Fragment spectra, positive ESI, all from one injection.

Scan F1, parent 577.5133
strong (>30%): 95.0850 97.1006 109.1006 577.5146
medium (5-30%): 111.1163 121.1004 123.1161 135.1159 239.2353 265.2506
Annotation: Composition C37H69O4+; not identified further. Class: Glycerolipids. Observed at 3861 s.
Fragment ions: 95.0850: C7H11+ | 97.1006: C7H13+ | 109.1006: C8H13+ | 111.1163: C8H15+ | 121.1004: C9H13+ | 123.1161: C9H15+ | 135.1159: C10H15+ | 239.2353: C16H31O+ | 265.2506: C18H33O+ | 577.5146: C37H69O4+ (precursor)

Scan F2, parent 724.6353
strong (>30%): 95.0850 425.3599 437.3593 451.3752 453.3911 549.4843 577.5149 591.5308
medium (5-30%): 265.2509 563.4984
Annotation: Lipid: TG 41:1 (C44H82O6, [M+NH4]+). Observed at 3983 s.
Fragment ions: 95.0850: C7H11+ | 265.2509: C18H33O+ | 425.3599: C26H49O4+ | 437.3593: C27H49O4+ | 451.3752: C28H51O4+ | 453.3911: C28H53O4+ | 549.4843: C35H65O4+ (C9H21NO2 lost) | 563.4984: C36H67O4+ (C8H19NO2 lost) | 577.5149: C37H69O4+ (C7H17NO2 lost) | 591.5308: C38H71O4+ (C6H15NO2 lost)

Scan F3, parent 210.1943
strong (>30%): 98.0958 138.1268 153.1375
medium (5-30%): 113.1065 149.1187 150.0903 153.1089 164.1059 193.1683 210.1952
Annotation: Likely formula C12H23N3 ([M+H]+, ion C12H24N3+). Observed at 3922 s.
Fragment ions: 98.0958: C6H12N+ (C6H12N2 lost) | 113.1065: C6H13N2+ (C6H11N lost) | 138.1268: C9H16N+ (C3H8N2 lost) | 153.1375: C9H17N2+ (C3H7N lost) | 193.1683: C12H21N2+ (NH3 lost) | 210.1952: C12H24N3+ (precursor)

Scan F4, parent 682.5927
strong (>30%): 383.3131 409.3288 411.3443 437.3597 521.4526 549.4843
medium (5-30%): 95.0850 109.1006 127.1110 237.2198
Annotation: Lipid: TG 38:1 (C41H76O6, [M+NH4]+). Observed at 3843 s.
Fragment ions: 95.0850: C7H11+ | 109.1006: C8H13+ | 127.1110: C8H15O+ | 237.2198: C16H29O+ | 383.3131: C23H43O4+ | 409.3288: C25H45O4+ | 411.3443: C25H47O4+ | 437.3597: C27H49O4+ | 521.4526: C33H61O4+ (C8H19NO2 lost) | 549.4843: C35H65O4+ (C6H15NO2 lost)

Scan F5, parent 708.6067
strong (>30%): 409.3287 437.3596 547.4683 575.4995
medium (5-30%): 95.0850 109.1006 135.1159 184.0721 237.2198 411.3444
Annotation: triacylglycerol; TG 40:2; C43H78O6; [M+NH4]+. Only the total of carbons and double bonds is known. Observed at 3856 s.
Fragment ions: 95.0850: C7H11+ | 109.1006: C8H13+ | 135.1159: C10H15+ | 237.2198: C16H29O+ | 409.3287: C25H45O4+ | 411.3444: C25H47O4+ | 437.3596: C27H49O4+ | 547.4683: C35H63O4+ (C8H19NO2 lost) | 575.4995: C37H67O4+ (C6H15NO2 lost)

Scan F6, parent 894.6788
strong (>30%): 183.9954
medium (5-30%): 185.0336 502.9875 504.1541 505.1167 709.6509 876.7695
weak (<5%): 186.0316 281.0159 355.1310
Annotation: Unknown. Observed at 3827 s.

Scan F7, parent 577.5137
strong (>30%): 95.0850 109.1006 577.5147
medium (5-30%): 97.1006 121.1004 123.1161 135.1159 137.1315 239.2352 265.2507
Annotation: Composition C37H69O4+; not identified further. Class: Glycerolipids. Observed at 3944 s.
Fragment ions: 95.0850: C7H11+ | 97.1006: C7H13+ | 109.1006: C8H13+ | 121.1004: C9H13+ | 123.1161: C9H15+ | 135.1159: C10H15+ | 137.1315: C10H17+ | 239.2352: C16H31O+ | 265.2507: C18H33O+ | 577.5147: C37H69O4+ (precursor)

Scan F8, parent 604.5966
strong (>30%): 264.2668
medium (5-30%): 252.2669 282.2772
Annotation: Lipid: Cer 18:1;O2/22:0 (C40H79NO3, [M+H-H2O]+). Observed at 3789 s.
Fragment ions: 252.2669: C17H34N+ | 264.2668: C18H34N+ | 282.2772: C18H36NO+

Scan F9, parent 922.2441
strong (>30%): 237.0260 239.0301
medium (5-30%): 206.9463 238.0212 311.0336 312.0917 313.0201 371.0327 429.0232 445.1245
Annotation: No annotation. Observed at 3784 s.

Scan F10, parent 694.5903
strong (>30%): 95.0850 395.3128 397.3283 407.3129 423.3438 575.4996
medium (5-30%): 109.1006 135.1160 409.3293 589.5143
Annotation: Lipid: TG 39:2 (C42H76O6, [M+NH4]+). Only the total of carbons and double bonds is known. Observed at 3819 s.
Fragment ions: 95.0850: C7H11+ | 109.1006: C8H13+ | 135.1160: C10H15+ | 395.3128: C24H43O4+ | 397.3283: C24H45O4+ | 407.3129: C25H43O4+ | 409.3293: C25H45O4+ | 423.3438: C26H47O4+ | 575.4996: C37H67O4+ (C5H13NO2 lost) | 589.5143: C38H69O4+ (C4H11NO2 lost)

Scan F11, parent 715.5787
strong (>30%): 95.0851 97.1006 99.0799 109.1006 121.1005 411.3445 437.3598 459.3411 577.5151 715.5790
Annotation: Likely formula C43H80O6 ([M+Na]+, ion C43H80NaO6+). Class: Glycerolipids. Observed at 3947 s.
Fragment ions: 95.0851: C7H11+ | 97.1006: C7H13+ | 99.0799: C6H11O+ | 109.1006: C8H13+ | 121.1005: C9H13+ | 411.3445: C25H47O4+ | 459.3411: C27H48NaO4+ | 715.5790: C43H80NaO6+ (precursor)

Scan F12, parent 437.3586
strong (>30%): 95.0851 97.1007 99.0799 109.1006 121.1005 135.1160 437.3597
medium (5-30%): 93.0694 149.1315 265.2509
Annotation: Composition C27H49O4+; not identified further. Observed at 3946 s.
Fragment ions: 93.0694: C7H9+ | 95.0851: C7H11+ | 97.1007: C7H13+ | 99.0799: C6H11O+ | 109.1006: C8H13+ | 121.1005: C9H13+ | 135.1160: C10H15+ | 149.1315: C11H17+ | 265.2509: C18H33O+ (C9H16O3 lost) | 437.3597: C27H49O4+ (precursor)

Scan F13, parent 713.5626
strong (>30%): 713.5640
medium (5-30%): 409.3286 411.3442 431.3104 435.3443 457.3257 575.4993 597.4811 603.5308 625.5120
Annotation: Tentative composition C43H78NaO6+. Observed at 3875 s.
Fragment ions: 431.3104: C25H44NaO4+ | 457.3257: C27H46NaO4+ | 597.4811: C37H66NaO4+ (C6H12O2 lost) | 625.5120: C39H70NaO4+ (C4H8O2 lost) | 713.5640: C43H78NaO6+ (precursor)

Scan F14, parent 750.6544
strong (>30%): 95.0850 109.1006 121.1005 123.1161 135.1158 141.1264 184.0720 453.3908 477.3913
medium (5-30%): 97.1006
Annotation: Lipid: TG 43:2 (C46H84O6, [M+NH4]+). Observed at 3994 s.
Fragment ions: 95.0850: C7H11+ | 97.1006: C7H13+ | 109.1006: C8H13+ | 121.1005: C9H13+ | 123.1161: C9H15+ | 135.1158: C10H15+ | 141.1264: C9H17O+ | 453.3908: C28H53O4+ | 477.3913: C30H53O4+

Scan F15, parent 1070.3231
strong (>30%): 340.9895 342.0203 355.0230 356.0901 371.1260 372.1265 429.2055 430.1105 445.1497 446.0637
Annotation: No annotation. Observed at 3838 s.

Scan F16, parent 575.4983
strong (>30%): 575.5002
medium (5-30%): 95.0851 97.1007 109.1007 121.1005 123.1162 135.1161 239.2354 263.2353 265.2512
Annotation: Composition C37H67O4+; not identified further. Class: Glycerolipids. Observed at 3963 s.
Fragment ions: 95.0851: C7H11+ | 97.1007: C7H13+ | 109.1007: C8H13+ | 121.1005: C9H13+ | 123.1162: C9H15+ | 135.1161: C10H15+ | 239.2354: C16H31O+ | 263.2353: C18H31O+ | 265.2512: C18H33O+ | 575.5002: C37H67O4+ (precursor)

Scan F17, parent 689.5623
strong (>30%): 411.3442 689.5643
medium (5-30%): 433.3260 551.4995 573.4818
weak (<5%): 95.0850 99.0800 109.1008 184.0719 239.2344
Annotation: Likely formula C41H78O6 ([M+Na]+, ion C41H78NaO6+). Class: Glycerolipids. Observed at 3944 s.
Fragment ions: 95.0850: C7H11+ | 99.0800: C6H11O+ | 109.1008: C8H13+ | 433.3260: C25H46NaO4+ | 573.4818: C35H66NaO4+ (C6H12O2 lost) | 689.5643: C41H78NaO6+ (precursor)

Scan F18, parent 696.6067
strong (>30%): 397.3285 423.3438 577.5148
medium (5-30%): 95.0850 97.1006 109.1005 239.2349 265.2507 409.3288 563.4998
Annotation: Level 3: TG 39:1 | C42H78O6 | [M+NH4]+. Observed at 3905 s.
Fragment ions: 95.0850: C7H11+ | 97.1006: C7H13+ | 109.1005: C8H13+ | 239.2349: C16H31O+ | 265.2507: C18H33O+ | 397.3285: C24H45O4+ | 409.3288: C25H45O4+ | 423.3438: C26H47O4+ | 563.4998: C36H67O4+ (C6H15NO2 lost) | 577.5148: C37H69O4+ (C5H13NO2 lost)

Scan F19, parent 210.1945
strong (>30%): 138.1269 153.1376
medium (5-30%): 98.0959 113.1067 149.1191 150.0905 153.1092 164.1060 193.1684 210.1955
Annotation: Likely formula C12H23N3 ([M+H]+, ion C12H24N3+). Observed at 3997 s.
Fragment ions: 98.0959: C6H12N+ (C6H12N2 lost) | 113.1067: C6H13N2+ (C6H11N lost) | 138.1269: C9H16N+ (C3H8N2 lost) | 153.1376: C9H17N2+ (C3H7N lost) | 193.1684: C12H21N2+ (NH3 lost) | 210.1955: C12H24N3+ (precursor)

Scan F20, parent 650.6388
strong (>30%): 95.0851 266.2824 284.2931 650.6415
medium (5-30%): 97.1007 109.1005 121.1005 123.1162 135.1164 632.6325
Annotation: Composition C42H84NO3+; not identified further. Observed at 3784 s.
Fragment ions: 95.0851: C7H11+ | 97.1007: C7H13+ | 109.1005: C8H13+ | 121.1005: C9H13+ | 123.1162: C9H15+ | 135.1164: C10H15+ | 266.2824: C18H36N+ | 284.2931: C18H38NO+ | 632.6325: C42H82NO2+ (H2O lost) | 650.6415: C42H84NO3+ (precursor)

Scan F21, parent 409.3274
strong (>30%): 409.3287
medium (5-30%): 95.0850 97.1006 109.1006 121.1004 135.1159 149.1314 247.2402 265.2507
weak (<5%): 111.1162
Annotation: Composition C25H45O4+; not identified further. Observed at 3963 s.
Fragment ions: 95.0850: C7H11+ | 97.1006: C7H13+ | 109.1006: C8H13+ | 111.1162: C8H15+ | 121.1004: C9H13+ | 135.1159: C10H15+ | 149.1314: C11H17+ | 247.2402: C18H31+ (C7H14O4 lost) | 265.2507: C18H33O+ (C7H12O3 lost) | 409.3287: C25H45O4+ (precursor)

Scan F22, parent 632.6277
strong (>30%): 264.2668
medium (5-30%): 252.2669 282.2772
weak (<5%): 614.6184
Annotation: Level 3: Cer 18:1;O2/24:0 | C42H83NO3 | [M+H-H2O]+. Observed at 3891 s.
Fragment ions: 252.2669: C17H34N+ | 264.2668: C18H34N+ | 282.2772: C18H36NO+

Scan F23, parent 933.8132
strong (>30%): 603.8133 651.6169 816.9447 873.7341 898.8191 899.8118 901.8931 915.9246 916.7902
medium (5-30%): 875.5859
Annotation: No annotation. Observed at 3980 s.

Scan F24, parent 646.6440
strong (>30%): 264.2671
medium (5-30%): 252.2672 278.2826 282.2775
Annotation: Composition C43H84NO2+; not identified further. Class: Sphingolipids. Observed at 3952 s.
Fragment ions: 252.2672: C17H34N+ | 264.2671: C18H34N+ | 278.2826: C19H36N+ | 282.2775: C18H36NO+

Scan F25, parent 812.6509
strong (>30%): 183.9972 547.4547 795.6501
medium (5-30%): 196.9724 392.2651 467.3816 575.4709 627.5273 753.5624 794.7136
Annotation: Not annotated. Observed at 3983 s.

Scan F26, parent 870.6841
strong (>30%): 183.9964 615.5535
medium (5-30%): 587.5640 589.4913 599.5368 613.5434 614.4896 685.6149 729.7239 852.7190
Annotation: Not annotated. Observed at 3978 s.

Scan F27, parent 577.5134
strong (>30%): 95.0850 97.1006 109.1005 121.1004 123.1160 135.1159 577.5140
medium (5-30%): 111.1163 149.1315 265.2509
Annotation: Composition C37H69O4+; not identified further. Class: Glycerolipids. Observed at 4003 s.
Fragment ions: 95.0850: C7H11+ | 97.1006: C7H13+ | 109.1005: C8H13+ | 111.1163: C8H15+ | 121.1004: C9H13+ | 123.1160: C9H15+ | 135.1159: C10H15+ | 149.1315: C11H17+ | 265.2509: C18H33O+ | 577.5140: C37H69O4+ (precursor)

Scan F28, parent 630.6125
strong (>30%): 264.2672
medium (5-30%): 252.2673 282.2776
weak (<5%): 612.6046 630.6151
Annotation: Level 3: Cer 18:1;O2/24:1 | C42H81NO3 | [M+H-H2O]+. Observed at 3786 s.
Fragment ions: 252.2673: C17H34N+ | 264.2672: C18H34N+ | 282.2776: C18H36NO+ | 630.6151: C42H80NO2+ (precursor)

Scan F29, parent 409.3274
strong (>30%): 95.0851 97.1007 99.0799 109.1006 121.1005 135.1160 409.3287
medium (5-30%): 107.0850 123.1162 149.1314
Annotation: Composition C25H45O4+; not identified further. Observed at 3858 s.
Fragment ions: 95.0851: C7H11+ | 97.1007: C7H13+ | 99.0799: C6H11O+ | 107.0850: C8H11+ | 109.1006: C8H13+ | 121.1005: C9H13+ | 123.1162: C9H15+ | 135.1160: C10H15+ | 149.1314: C11H17+ | 409.3287: C25H45O4+ (precursor)

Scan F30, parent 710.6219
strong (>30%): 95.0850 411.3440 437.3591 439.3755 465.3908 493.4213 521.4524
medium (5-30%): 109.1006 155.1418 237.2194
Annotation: [M+NH4]+ of TG 40:1, C43H80O6 (rule-based lipid annotation). Observed at 3931 s.
Fragment ions: 95.0850: C7H11+ | 109.1006: C8H13+ | 155.1418: C10H19O+ | 237.2194: C16H29O+ | 411.3440: C25H47O4+ | 437.3591: C27H49O4+ | 439.3755: C27H51O4+ | 465.3908: C29H53O4+ | 493.4213: C31H57O4+ | 521.4524: C33H61O4+ (C10H23NO2 lost)

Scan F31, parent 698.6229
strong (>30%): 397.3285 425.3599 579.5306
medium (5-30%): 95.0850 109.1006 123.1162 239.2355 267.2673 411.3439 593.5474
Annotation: Lipid: TG 39:0 (C42H80O6, [M+NH4]+). Observed at 3996 s.
Fragment ions: 95.0850: C7H11+ | 109.1006: C8H13+ | 123.1162: C9H15+ | 239.2355: C16H31O+ | 267.2673: C18H35O+ | 397.3285: C24H45O4+ | 411.3439: C25H47O4+ | 425.3599: C26H49O4+ | 579.5306: C37H71O4+ (C5H13NO2 lost) | 593.5474: C38H73O4+ (C4H11NO2 lost)

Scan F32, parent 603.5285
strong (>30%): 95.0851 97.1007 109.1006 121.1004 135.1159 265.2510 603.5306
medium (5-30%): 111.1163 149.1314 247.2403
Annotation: Composition C39H71O4+; not identified further. Class: Glycerolipids. Observed at 3874 s.
Fragment ions: 95.0851: C7H11+ | 97.1007: C7H13+ | 109.1006: C8H13+ | 111.1163: C8H15+ | 121.1004: C9H13+ | 135.1159: C10H15+ | 149.1314: C11H17+ | 247.2403: C18H31+ | 265.2510: C18H33O+ | 603.5306: C39H71O4+ (precursor)

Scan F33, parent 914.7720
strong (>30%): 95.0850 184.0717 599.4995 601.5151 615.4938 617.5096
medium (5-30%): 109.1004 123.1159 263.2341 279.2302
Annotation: Formula only (level 4): ion C57H104NO7+; adduct uncertain. Observed at 3966 s.
Fragment ions: 95.0850: C7H11+ | 109.1004: C8H13+ | 123.1159: C9H15+ | 184.0717: C9H12O4+• | 279.2302: C18H31O2+ | 599.4995: C39H67O4+ | 601.5151: C39H69O4+ | 615.4938: C39H67O5+ | 617.5096: C39H69O5+

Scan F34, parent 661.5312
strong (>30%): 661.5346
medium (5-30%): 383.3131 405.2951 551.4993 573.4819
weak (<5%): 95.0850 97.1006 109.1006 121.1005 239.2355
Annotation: Likely formula C39H74O6 ([M+Na]+, ion C39H74NaO6+). Class: Glycerolipids. Observed at 3857 s.
Fragment ions: 95.0850: C7H11+ | 97.1006: C7H13+ | 109.1006: C8H13+ | 121.1005: C9H13+ | 239.2355: C16H31O+ | 383.3131: C23H43O4+ | 405.2951: C23H42NaO4+ | 661.5346: C39H74NaO6+ (precursor)

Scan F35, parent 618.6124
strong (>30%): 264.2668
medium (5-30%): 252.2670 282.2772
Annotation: Composition C41H80NO2+; not identified further. Class: Sphingolipids. Observed at 3851 s.
Fragment ions: 252.2670: C17H34N+ | 264.2668: C18H34N+ | 282.2772: C18H36NO+

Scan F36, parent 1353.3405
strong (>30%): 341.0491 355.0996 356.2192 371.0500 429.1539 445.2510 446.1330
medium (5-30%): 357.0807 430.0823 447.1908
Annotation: Unassigned. Observed at 3972 s.

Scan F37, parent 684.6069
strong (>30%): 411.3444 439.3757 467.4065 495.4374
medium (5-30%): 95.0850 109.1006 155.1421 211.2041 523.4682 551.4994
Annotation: Level 3: TG 38:0 | C41H78O6 | [M+NH4]+. Observed at 3925 s.
Fragment ions: 95.0850: C7H11+ | 109.1006: C8H13+ | 155.1421: C10H19O+ | 211.2041: C14H27O+ | 411.3444: C25H47O4+ | 439.3757: C27H51O4+ | 467.4065: C29H55O4+ | 495.4374: C31H59O4+ (C10H23NO2 lost) | 523.4682: C33H63O4+ (C8H19NO2 lost) | 551.4994: C35H67O4+ (C6H15NO2 lost)

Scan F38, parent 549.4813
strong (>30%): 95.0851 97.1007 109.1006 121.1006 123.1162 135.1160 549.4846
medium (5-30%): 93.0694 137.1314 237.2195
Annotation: Likely formula C35H66O5 ([M+H-H2O]+, ion C35H65O4+). Class: Glycerolipids. Observed at 3944 s.
Fragment ions: 93.0694: C7H9+ | 95.0851: C7H11+ | 97.1007: C7H13+ | 109.1006: C8H13+ | 121.1006: C9H13+ | 123.1162: C9H15+ | 135.1160: C10H15+ | 137.1314: C10H17+ | 237.2195: C16H29O+ | 549.4846: C35H65O4+ (precursor)

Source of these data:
Source: Mus musculus
Study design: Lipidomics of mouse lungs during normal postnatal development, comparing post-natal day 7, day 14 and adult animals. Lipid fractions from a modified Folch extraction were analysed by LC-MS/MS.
Material: lung
Method: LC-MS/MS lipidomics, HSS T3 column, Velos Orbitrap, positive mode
Strain: C57BL/6J
Title: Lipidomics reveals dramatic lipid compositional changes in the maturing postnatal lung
